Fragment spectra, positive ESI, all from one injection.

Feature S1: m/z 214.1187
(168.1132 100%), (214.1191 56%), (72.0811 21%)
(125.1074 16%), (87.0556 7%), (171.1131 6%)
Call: Likely formula C9H15N3O3 ([M+H]+, ion C9H16N3O3+). Class: Carboxylic acids and derivatives. Estimated probability 0.94. Retention time: 35 s.
Fragment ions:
m/z 72.0811 C4H10N+
m/z 87.0556 C3H7N2O+
m/z 125.1074 C7H13N2+ (loss of C2H3NO3)
m/z 168.1132 C8H14N3O+ (loss of CH2O2)
m/z 171.1131 C8H15N2O2+ (loss of HNCO)
m/z 214.1191 C9H16N3O3+ precursor

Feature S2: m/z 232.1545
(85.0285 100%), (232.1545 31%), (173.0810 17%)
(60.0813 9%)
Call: Lipid: CAR 4:0 (C11H21NO4, [M+H]+). The spectrum gives chain length, not branching or attachment site. Retention time: 36 s.
Fragment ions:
m/z 60.0813 C3H10N+
m/z 85.0285 C4H5O2+
m/z 173.0810 C8H13O4+ (loss of C3H9N)
m/z 232.1545 C11H22NO4+ precursor

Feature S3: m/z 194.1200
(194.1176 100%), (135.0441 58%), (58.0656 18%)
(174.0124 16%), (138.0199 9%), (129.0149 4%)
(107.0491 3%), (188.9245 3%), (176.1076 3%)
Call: Likely formula C11H15NO2 ([M+H]+, ion C11H16NO2+). Estimated probability 0.91. Retention time: 40 s.
Candidates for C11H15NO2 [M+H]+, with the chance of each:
Butyl 4-aminobenzoate, CCCCOC(=O)c1ccc(N)cc1, p=17%
something else, p=83%
Fragment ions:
m/z 58.0656 C3H8N+
m/z 107.0491 C7H7O+ (loss of C4H9NO)
m/z 135.0441 C8H7O2+ (loss of C3H9N)
m/z 176.1076 C11H14NO+ (loss of H2O)
m/z 194.1176 C11H16NO2+ precursor

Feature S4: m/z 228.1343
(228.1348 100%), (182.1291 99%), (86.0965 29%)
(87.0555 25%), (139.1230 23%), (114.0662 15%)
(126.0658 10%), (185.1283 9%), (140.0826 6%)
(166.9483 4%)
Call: Likely formula C10H17N3O3 ([M+H]+, ion C10H18N3O3+). Class: Carboxylic acids and derivatives. Estimated probability 0.93. Retention time: 41 s.
Fragment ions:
m/z 86.0965 C5H12N+
m/z 87.0555 C3H7N2O+
m/z 114.0662 C4H8N3O+
m/z 126.0658 C5H8N3O+
m/z 139.1230 C8H15N2+ (loss of C2H3NO3)
m/z 140.0826 C6H10N3O+ (loss of C4H8O2)
m/z 182.1291 C9H16N3O+ (loss of CH2O2)
m/z 185.1283 C9H17N2O2+ (loss of HNCO)
m/z 228.1348 C10H18N3O3+ precursor

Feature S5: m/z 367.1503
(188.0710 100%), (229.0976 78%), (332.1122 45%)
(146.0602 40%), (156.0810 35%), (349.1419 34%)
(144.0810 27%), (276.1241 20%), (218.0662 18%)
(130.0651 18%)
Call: Tentative: 1-beta-D-Glucopyranosyl-L-tryptophan (C17H22N2O7, [M+H]+), NC(Cc1cn(C2OC(CO)C(O)C(O)C2O)c2ccccc12)C(=O)O, or a close isomer. Retention time: 46 s.
Fragment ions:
m/z 130.0651 C9H8N+
m/z 144.0810 C10H10N+
m/z 146.0602 C9H8NO+
m/z 156.0810 C11H10N+
m/z 188.0710 C11H10NO2+
m/z 218.0662 C8H12NO6+
m/z 229.0976 C13H13N2O2+
m/z 276.1241 C15H18NO4+ (loss of C2H5NO3)
m/z 332.1122 C17H18NO6+ (loss of H2O + NH3)

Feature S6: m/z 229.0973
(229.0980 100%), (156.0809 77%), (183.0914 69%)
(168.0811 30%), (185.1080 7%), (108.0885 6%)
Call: Likely formula C13H12N2O2 ([M+H]+, ion C13H13N2O2+). Estimated probability 0.93. Retention time: 46 s.
Candidates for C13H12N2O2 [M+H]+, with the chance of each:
CC1=NC(C(=O)O)Cc2c1[nH]c1ccccc21, p=33%
2-amino-2-(3-pyridin-4-ylphenyl)acetic acid, NC(C(=O)O)c1cccc(-c2ccncc2)c1, p=6%
1,4,10,10a-tetrahydrophenazine-1-carboxylic acid, O=C(O)C1C=CCC2=Nc3ccccc3NC21, p=6%
something else, p=55%
Fragment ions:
m/z 156.0809 C11H10N+ (loss of C2H3NO2)
m/z 168.0811 C12H10N+ (loss of CH3NO2)
m/z 183.0914 C12H11N2+ (loss of CH2O2)
m/z 185.1080 C12H13N2+ (loss of CO2)
m/z 229.0980 C13H13N2O2+ precursor

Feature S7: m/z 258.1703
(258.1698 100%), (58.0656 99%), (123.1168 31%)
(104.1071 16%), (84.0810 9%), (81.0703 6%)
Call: The ion is C13H24NO4+. Estimated probability 1.00. Retention time: 49 s.
Fragment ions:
m/z 58.0656 C3H8N+
m/z 81.0703 C6H9+
m/z 84.0810 C5H10N+
m/z 104.1071 C5H14NO+
m/z 123.1168 C9H15+
m/z 258.1698 C13H24NO4+ precursor

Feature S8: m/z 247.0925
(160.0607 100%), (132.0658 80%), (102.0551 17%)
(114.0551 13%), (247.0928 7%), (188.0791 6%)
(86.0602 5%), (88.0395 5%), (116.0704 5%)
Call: The ion is C9H15N2O6+. Estimated probability 1.00. Retention time: 49 s.
Candidates, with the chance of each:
O=C(O)CN(CO)CCN(CC(=O)O)CC(=O)O as [M+H-H2O]+, p=17%
C=[N+](CCN(CC(=O)O)CC(=O)O)CC(=O)O as [M]+, p=6%
something else, p=77%
Fragment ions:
m/z 86.0602 C4H8NO+
m/z 88.0395 C3H6NO2+
m/z 102.0551 C4H8NO2+
m/z 114.0551 C5H8NO2+
m/z 116.0704 C5H10NO2+
m/z 132.0658 C5H10NO3+
m/z 160.0607 C6H10NO4+ (loss of C3H5NO2)
m/z 247.0928 C9H15N2O6+ precursor

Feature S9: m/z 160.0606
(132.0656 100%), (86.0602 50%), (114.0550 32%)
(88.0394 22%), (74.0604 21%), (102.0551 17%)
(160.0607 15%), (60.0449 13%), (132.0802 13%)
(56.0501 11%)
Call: The ion is C6H10NO4+. May be an in-source fragment. Estimated probability 0.99. Retention time: 52 s.
Fragment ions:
m/z 56.0501 C3H6N+
m/z 60.0449 C2H6NO+
m/z 74.0604 C3H8NO+ (loss of C3H2O3)
m/z 86.0602 C4H8NO+ (loss of C2H2O3)
m/z 88.0394 C3H6NO2+ (loss of C3H4O2)
m/z 102.0551 C4H8NO2+ (loss of C2H2O2)
m/z 114.0550 C5H8NO2+ (loss of CH2O2)
m/z 132.0656 C5H10NO3+ (loss of CO)
m/z 160.0607 C6H10NO4+ precursor

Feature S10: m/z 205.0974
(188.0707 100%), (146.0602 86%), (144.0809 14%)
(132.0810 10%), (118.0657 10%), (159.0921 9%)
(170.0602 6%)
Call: Level 2: Tryptophan | C11H12N2O2 | [M+H]+ | NC(Cc1c[nH]c2ccccc12)C(=O)O Ambiguous: O=C(O)CNCc1c[nH]c2ccccc12 fits too. Retention time: 52 s.
Fragment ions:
m/z 118.0657 C8H8N+ (loss of C3H5NO2)
m/z 132.0810 C9H10N+ (loss of C2H3NO2)
m/z 144.0809 C10H10N+ (loss of CH3NO2)
m/z 146.0602 C9H8NO+ (loss of C2H5NO)
m/z 159.0921 C10H11N2+ (loss of CH2O2)
m/z 170.0602 C11H8NO+ (loss of H2O + NH3)
m/z 188.0707 C11H10NO2+ (loss of NH3)

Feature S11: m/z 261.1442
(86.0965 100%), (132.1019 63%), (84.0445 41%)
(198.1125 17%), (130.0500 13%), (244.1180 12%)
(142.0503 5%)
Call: gamma-Glutamylleucine, C11H20N2O5, [M+H]+, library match (level 2). SMILES CC(C)CC(NC(=O)CCC(N)C(=O)O)C(=O)O Isomers are not excluded. Retention time: 61 s.
Fragment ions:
m/z 84.0445 C4H6NO+
m/z 86.0965 C5H12N+
m/z 130.0500 C5H8NO3+
m/z 132.1019 C6H14NO2+
m/z 142.0503 C6H8NO3+
m/z 198.1125 C10H16NO3+ (loss of CH5NO2)
m/z 244.1180 C11H18NO5+ (loss of NH3)

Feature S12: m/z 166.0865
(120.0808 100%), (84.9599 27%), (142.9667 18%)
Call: Likely formula C9H11NO2 ([M+H]+, ion C9H12NO2+). Estimated probability 0.98. Retention time: 85 s.
Candidates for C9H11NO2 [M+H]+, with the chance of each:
Phenylalanine, NC(Cc1ccccc1)C(=O)O, p=27%
something else, p=73%
Fragment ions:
m/z 120.0808 C8H10N+ (loss of CH2O2)

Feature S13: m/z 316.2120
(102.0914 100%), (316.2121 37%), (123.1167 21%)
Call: Likely formula C16H29NO5 ([M+H]+, ion C16H30NO5+). Estimated probability 0.90. Retention time: 123 s.
Candidates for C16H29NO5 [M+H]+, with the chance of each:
COC(=O)CCC(=O)OCCN1C(C)(C)CC(O)CC1(C)C, p=11%
CC1(C)CC(OC(=O)CCCC(=O)O)CC(C)(C)N1CCO (in silico), p=3%
COC(=O)CCC(=O)OC1CC(C)(C)N(CCO)C(C)(C)C1 (in silico), p=3%
something else, p=83%
Fragment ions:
m/z 102.0914 C5H12NO+
m/z 123.1167 C9H15+
m/z 316.2121 C16H30NO5+ precursor

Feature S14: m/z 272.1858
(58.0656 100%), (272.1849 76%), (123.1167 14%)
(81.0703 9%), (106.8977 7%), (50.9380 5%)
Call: Likely formula C14H25NO4 ([M+H]+, ion C14H26NO4+). Estimated probability 0.98. Retention time: 134 s.
Candidates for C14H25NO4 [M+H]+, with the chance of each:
CC1(C)CC(OC(=O)CCCC(=O)O)CC(C)(C)N1, p=39%
COC(=O)CCC(=O)OC1CC(C)(C)NC(C)(C)C1, p=15%
CC(CC(=O)OC1CC(C)(C)NC(C)(C)C1)C(=O)O, p=9%
something else, p=37%
Fragment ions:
m/z 58.0656 C3H8N+
m/z 81.0703 C6H9+
m/z 123.1167 C9H15+
m/z 272.1849 C14H26NO4+ precursor

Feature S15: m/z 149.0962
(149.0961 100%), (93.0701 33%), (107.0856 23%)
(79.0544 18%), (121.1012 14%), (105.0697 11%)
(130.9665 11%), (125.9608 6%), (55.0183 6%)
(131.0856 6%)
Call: The ion is C10H13O+. Estimated probability 1.00. Retention time: 154 s.
Fragment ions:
m/z 55.0183 C3H3O+ (loss of C7H10)
m/z 79.0544 C6H7+ (loss of C4H6O)
m/z 93.0701 C7H9+ (loss of C3H4O)
m/z 105.0697 C8H9+ (loss of C2H4O)
m/z 107.0856 C8H11+ (loss of C2H2O)
m/z 121.1012 C9H13+ (loss of CO)
m/z 131.0856 C10H11+ (loss of H2O)
m/z 149.0961 C10H13O+ precursor

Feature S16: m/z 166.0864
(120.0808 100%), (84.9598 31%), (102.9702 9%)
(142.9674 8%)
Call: Likely formula C9H11NO2 ([M+H]+, ion C9H12NO2+). Estimated probability 0.97. Retention time: 162 s.
Candidates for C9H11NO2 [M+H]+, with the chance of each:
Phenylalanine, NC(Cc1ccccc1)C(=O)O, p=49%
something else, p=51%
Fragment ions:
m/z 120.0808 C8H10N+ (loss of CH2O2)

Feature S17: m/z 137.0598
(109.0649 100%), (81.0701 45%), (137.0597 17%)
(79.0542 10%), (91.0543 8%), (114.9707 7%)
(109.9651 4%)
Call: The ion is C8H9O2+. Estimated probability 1.00. Retention time: 165 s.
Fragment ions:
m/z 79.0542 C6H7+ (loss of C2H2O2)
m/z 81.0701 C6H9+ (loss of C2O2)
m/z 91.0543 C7H7+ (loss of CH2O2)
m/z 109.0649 C7H9O+ (loss of CO)
m/z 137.0597 C8H9O2+ precursor

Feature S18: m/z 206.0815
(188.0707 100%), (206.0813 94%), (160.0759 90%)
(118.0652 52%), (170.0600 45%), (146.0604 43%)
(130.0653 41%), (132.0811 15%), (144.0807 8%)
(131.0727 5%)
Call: Level 2: Indolelactic acid | C11H11NO3 | [M+H]+ | O=C(O)C(O)Cc1c[nH]c2ccccc12 Stereochemistry is not determined. Retention time: 170 s.
Fragment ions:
m/z 118.0652 C8H8N+ (piece *c1c[nH]c2ccccc12)
m/z 130.0653 C9H8N+ indolylmethyl (quinolinium)
m/z 132.0811 C9H10N+ (piece *Cc1c[nH]c2ccccc12)
m/z 144.0807 C10H10N+ (loss of CH2O3)
m/z 146.0604 C9H8NO+ (loss of C2H4O2)
m/z 160.0759 C10H10NO+ (loss of CH2O2)
m/z 170.0600 C11H8NO+ (loss of 2 H2O)
m/z 188.0707 C11H10NO2+ (loss of H2O)
m/z 206.0813 C11H12NO3+ precursor

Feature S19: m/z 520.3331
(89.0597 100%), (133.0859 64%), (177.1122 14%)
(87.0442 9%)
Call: [M+NH4]+ of undecaethylene glycol (C22H46O12); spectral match. OCCOCCOCCOCCOCCOCCOCCOCCOCCOCCOCCO. Retention time: 172 s.
Fragment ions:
m/z 87.0442 C4H7O2+
m/z 89.0597 C4H9O2+ (piece *CCOCCO)
m/z 133.0859 C6H13O3+ (piece *CCOCCOCCO)
m/z 177.1122 C8H17O4+ (piece *CCOCCOCCOCCO)

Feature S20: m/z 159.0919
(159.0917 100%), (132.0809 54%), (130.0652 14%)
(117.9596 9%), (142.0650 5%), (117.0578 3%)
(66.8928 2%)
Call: The ion is C10H11N2+. Estimated probability 1.00. Retention time: 177 s.
Fragment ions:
m/z 130.0652 C9H8N+ (loss of CH3N)
m/z 132.0809 C9H10N+ (loss of HCN)
m/z 142.0650 C10H8N+ (loss of NH3)
m/z 159.0917 C10H11N2+ precursor

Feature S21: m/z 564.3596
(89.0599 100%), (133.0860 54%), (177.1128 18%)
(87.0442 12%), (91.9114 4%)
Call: C24H50O13, seen as [M+NH4]+; assigned to dodecaethylene glycol, OCCOCCOCCOCCOCCOCCOCCOCCOCCOCCOCCOCCO. Estimated probability 0.96. Retention time: 178 s.
Candidates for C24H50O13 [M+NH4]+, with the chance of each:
dodecaethylene glycol, OCCOCCOCCOCCOCCOCCOCCOCCOCCOCCOCCOCCO, p=96%
something else, p=4%
Fragment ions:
m/z 87.0442 C4H7O2+
m/z 89.0599 C4H9O2+ (piece *CCOCCO)
m/z 133.0860 C6H13O3+ (piece *CCOCCOCCO)
m/z 177.1128 C8H17O4+ (piece *CCOCCOCCOCCO)

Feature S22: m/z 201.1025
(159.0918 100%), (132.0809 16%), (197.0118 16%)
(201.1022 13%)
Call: The ion is C12H13N2O+. Estimated probability 0.99. Retention time: 178 s.
Candidates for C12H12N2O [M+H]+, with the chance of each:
1-(2,4-dihydro-1H-pyrrolo[2,3-b]indol-3-yl)ethanone, CC(=O)N1CCc2c1[nH]c1ccccc21, p=14%
N-(5-aminonaphthalen-1-yl)acetamide, CC(=O)Nc1cccc2c(N)cccc12, p=8%
something else, p=78%
Fragment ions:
m/z 132.0809 C9H10N+ (loss of C3H3NO)
m/z 159.0918 C10H11N2+ (loss of C2H2O)
m/z 201.1022 C12H13N2O+ precursor

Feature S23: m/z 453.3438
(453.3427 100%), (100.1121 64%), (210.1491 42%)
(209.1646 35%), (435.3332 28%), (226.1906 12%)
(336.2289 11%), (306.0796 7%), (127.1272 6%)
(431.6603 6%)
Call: The ion is C24H45N4O4+. Class: Lactams. Estimated probability 1.00. Retention time: 181 s.
Fragment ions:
m/z 100.1121 C6H14N+
m/z 209.1646 C12H21N2O+
m/z 210.1491 C12H20NO2+
m/z 226.1906 C12H24N3O+
m/z 336.2289 C18H30N3O3+
m/z 435.3332 C24H43N4O3+ (loss of H2O)
m/z 453.3427 C24H45N4O4+ precursor

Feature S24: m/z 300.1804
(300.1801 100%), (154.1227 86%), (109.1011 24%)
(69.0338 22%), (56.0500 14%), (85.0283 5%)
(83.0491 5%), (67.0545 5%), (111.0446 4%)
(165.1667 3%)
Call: The ion is C15H26NO5+. Estimated probability 1.00. Retention time: 182 s.
Fragment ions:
m/z 56.0500 C3H6N+
m/z 67.0545 C5H7+
m/z 69.0338 C4H5O+
m/z 83.0491 C5H7O+
m/z 85.0283 C4H5O2+
m/z 109.1011 C8H13+
m/z 111.0446 C6H7O2+
m/z 154.1227 C9H16NO+
m/z 300.1801 C15H26NO5+ precursor

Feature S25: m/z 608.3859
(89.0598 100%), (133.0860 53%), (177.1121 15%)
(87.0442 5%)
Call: Formula C26H54O14, ion [M+NH4]+. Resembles HO-PEG13-OH (OCCOCCOCCOCCOCCOCCOCCOCCOCCOCCOCCOCCOCCO) but not peak for peak; possibly an isomer. Retention time: 183 s.
Fragment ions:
m/z 87.0442 C4H7O2+
m/z 89.0598 C4H9O2+
m/z 133.0860 C6H13O3+
m/z 177.1121 C8H17O4+

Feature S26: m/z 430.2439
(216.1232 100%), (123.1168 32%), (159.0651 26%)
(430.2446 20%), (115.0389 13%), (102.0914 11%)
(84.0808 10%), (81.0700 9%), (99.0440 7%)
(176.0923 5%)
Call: The ion is C21H36NO8+. Estimated probability 0.99. Retention time: 186 s.
Fragment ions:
m/z 81.0700 C6H9+
m/z 84.0808 C5H10N+
m/z 99.0440 C5H7O2+
m/z 102.0914 C5H12NO+
m/z 115.0389 C5H7O3+
m/z 123.1168 C9H15+
m/z 159.0651 C7H11O4+
m/z 176.0923 C7H14NO4+
m/z 216.1232 C10H18NO4+
m/z 430.2446 C21H36NO8+ precursor

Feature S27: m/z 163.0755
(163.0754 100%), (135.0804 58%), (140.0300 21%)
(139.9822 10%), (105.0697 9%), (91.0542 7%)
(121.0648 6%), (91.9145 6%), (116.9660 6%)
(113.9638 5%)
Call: Likely formula C10H10O2 ([M+H]+, ion C10H11O2+). Estimated probability 0.95. Retention time: 190 s.
Candidates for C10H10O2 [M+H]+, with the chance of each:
Safrole, C=CCc1ccc2c(c1)OCO2, p=10%
2-(4-methoxy-3-methylphenyl)ethenone, COc1ccc(C=C=O)cc1C, p=3%
something else, p=87%
Fragment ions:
m/z 91.0542 C7H7+ (loss of C3H4O2)
m/z 105.0697 C8H9+ (loss of C2H2O2)
m/z 121.0648 C8H9O+ (loss of C2H2O)
m/z 135.0804 C9H11O+ (loss of CO)
m/z 163.0754 C10H11O2+ precursor

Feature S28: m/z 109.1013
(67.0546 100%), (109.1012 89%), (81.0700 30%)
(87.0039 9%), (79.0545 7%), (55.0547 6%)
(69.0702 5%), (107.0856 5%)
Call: The ion is C8H13+. Estimated probability 1.00. Retention time: 191 s.
Fragment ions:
m/z 55.0547 C4H7+ (loss of C4H6)
m/z 67.0546 C5H7+ (loss of C3H6)
m/z 69.0702 C5H9+ (loss of C3H4)
m/z 79.0545 C6H7+ (loss of C2H6)
m/z 81.0700 C6H9+ (loss of C2H4)
m/z 109.1012 C8H13+ precursor

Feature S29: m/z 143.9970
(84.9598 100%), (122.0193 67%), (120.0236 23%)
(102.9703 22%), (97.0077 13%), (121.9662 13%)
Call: No annotation. Retention time: 198 s.

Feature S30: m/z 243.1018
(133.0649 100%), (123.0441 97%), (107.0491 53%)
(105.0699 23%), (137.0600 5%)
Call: [M+H]+, C15H14O3, Oc1ccc(C2COc3cc(O)ccc3C2)cc1, Equol [level 2]. Retention time: 199 s.
Fragment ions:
m/z 105.0699 C8H9+
m/z 107.0491 C7H7O+ hydroxybenzyl
m/z 123.0441 C7H7O2+
m/z 133.0649 C9H9O+
m/z 137.0600 C8H9O2+

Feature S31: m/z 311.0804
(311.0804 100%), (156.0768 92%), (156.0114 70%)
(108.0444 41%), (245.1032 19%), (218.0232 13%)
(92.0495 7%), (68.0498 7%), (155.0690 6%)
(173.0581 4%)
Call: [M+H]+ of Sulfadimethoxine (C12H14N4O4S); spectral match. COc1cc(NS(=O)(=O)c2ccc(N)cc2)nc(OC)n1. Retention time: 219 s.
Fragment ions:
m/z 92.0495 C6H6N+ (piece *c1ccc(N)cc1)
m/z 108.0444 C6H6NO+
m/z 156.0114 C6H6NO2S+ (piece *S(=O)(=O)c1ccc(N)cc1)
m/z 156.0768 C6H10N3O2+ (piece *Nc1cc(OC)nc(OC)n1)
m/z 218.0232 C6H8N3O4S+ (piece *S(=O)(=O)Nc1cc(OC)nc(OC)n1)
m/z 245.1032 C12H13N4O2+ (loss of H2O2S)
m/z 311.0804 C12H15N4O4S+ precursor

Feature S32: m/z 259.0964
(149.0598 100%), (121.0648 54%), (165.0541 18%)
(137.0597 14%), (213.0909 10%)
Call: The ion is C15H15O4+. Estimated probability 1.00. Retention time: 219 s.
Fragment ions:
m/z 121.0648 C8H9O+
m/z 137.0597 C8H9O2+
m/z 149.0598 C9H9O2+
m/z 165.0541 C9H9O3+ (loss of C6H6O)
m/z 213.0909 C14H13O2+ (loss of CH2O2)

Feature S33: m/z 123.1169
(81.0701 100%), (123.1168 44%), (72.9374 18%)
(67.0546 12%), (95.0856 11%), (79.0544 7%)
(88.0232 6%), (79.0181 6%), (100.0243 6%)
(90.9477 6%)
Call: The ion is C9H15+. Estimated probability 1.00. Retention time: 224 s.
Fragment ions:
m/z 67.0546 C5H7+ (loss of C4H8)
m/z 79.0544 C6H7+ (loss of C3H8)
m/z 81.0701 C6H9+ (loss of C3H6)
m/z 95.0856 C7H11+ (loss of C2H4)
m/z 123.1168 C9H15+ precursor

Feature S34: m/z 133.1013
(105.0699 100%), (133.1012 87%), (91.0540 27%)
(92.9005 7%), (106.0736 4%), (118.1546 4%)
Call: The ion is C10H13+. Estimated probability 1.00. Retention time: 225 s.
Fragment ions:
m/z 91.0540 C7H7+ (loss of C3H6)
m/z 105.0699 C8H9+ (loss of C2H4)
m/z 133.1012 C10H13+ precursor

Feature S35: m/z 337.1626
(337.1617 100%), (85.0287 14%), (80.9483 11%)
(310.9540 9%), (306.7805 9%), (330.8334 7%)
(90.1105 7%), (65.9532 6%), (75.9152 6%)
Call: No annotation. Retention time: 238 s.

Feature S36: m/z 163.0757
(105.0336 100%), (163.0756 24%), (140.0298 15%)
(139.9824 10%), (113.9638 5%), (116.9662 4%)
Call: The ion is C10H11O2+. Estimated probability 0.94. Retention time: 255 s.
Candidates, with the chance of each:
3-hydroxypropyl benzoate, O=C(OCCCO)c1ccccc1 as [M+H-H2O]+, p=5%
Benzoylacetone, CC(=O)CC(=O)c1ccccc1 as [M+H]+, p=5%
Allyl benzoate, C=CCOC(=O)c1ccccc1 as [M+H]+, p=4%
something else, p=86%
Fragment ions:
m/z 105.0336 C7H5O+ (loss of C3H6O)
m/z 163.0756 C10H11O2+ precursor

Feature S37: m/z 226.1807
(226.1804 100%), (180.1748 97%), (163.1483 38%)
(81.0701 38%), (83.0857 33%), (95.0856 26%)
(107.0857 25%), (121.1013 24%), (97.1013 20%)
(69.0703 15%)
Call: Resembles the [M+H-H2O]+ spectrum of FA 13:1;O2 (m/z 227.1642); the precursor differs by +HN -O. That gives C13H24NO2+. Most simply O replaced by NH (such as acid to amide), position undetermined. The scaffold is a hypothesis. Retention time: 258 s.
Fragment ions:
m/z 69.0703 C5H9+
m/z 81.0701 C6H9+
m/z 83.0857 C6H11+
m/z 95.0856 C7H11+
m/z 97.1013 C7H13+
m/z 107.0857 C8H11+
m/z 121.1013 C9H13+
m/z 163.1483 C12H19+ (loss of CH5NO2)
m/z 180.1748 C12H22N+ (loss of CH2O2)
m/z 226.1804 C13H24NO2+ precursor

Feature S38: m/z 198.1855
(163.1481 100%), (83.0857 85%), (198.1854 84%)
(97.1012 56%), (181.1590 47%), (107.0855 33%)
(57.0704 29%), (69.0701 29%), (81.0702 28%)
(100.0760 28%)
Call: The ion is C12H24NO+. Estimated probability 1.00. Retention time: 259 s.
Candidates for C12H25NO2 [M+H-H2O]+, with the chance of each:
3-hydroxydodecanamide, CCCCCCCCCC(O)CC(N)=O, p=7%
CCCCCCC(O)CCCCC(N)=O (in silico), p=3%
something else, p=90%
Fragment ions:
m/z 57.0704 C4H9+
m/z 69.0701 C5H9+
m/z 81.0702 C6H9+
m/z 83.0857 C6H11+
m/z 97.1012 C7H13+
m/z 100.0760 C5H10NO+ (loss of C7H14)
m/z 107.0855 C8H11+ (loss of C4H13NO)
m/z 163.1481 C12H19+ (loss of H2O + NH3)
m/z 181.1590 C12H21O+ (loss of NH3)
m/z 198.1854 C12H24NO+ precursor

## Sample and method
Organism or sample type: Mus musculus
MS platform: Q Exactive
Preparation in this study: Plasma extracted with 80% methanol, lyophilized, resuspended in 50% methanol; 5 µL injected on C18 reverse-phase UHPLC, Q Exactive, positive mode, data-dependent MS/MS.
Study design: Male C57BL/6N mice were immunized with heat-killed Mycobacterium vaccae or vehicle, then exposed to normal light:dark cycles or chronic disruption of rhythms, followed by acute social defeat or home cage control. Plasma metabolome was profiled by LC-MS/MS on day 64.
Sample metadata: latitude and longitude as deposited: 40.10 N, 107.25 W; time: day 64; treatment: heat-killed Mycobacterium vaccae immunization; strain: C57BL/6N; setting: normal light:dark cycle; material: blood plasma; social defeat: no (home cage control); method: C18 reverse phase, positive mode, Q Exactive
Study: ONR Primary - plasma
Keywords: GNPS, sleep, metabolomics
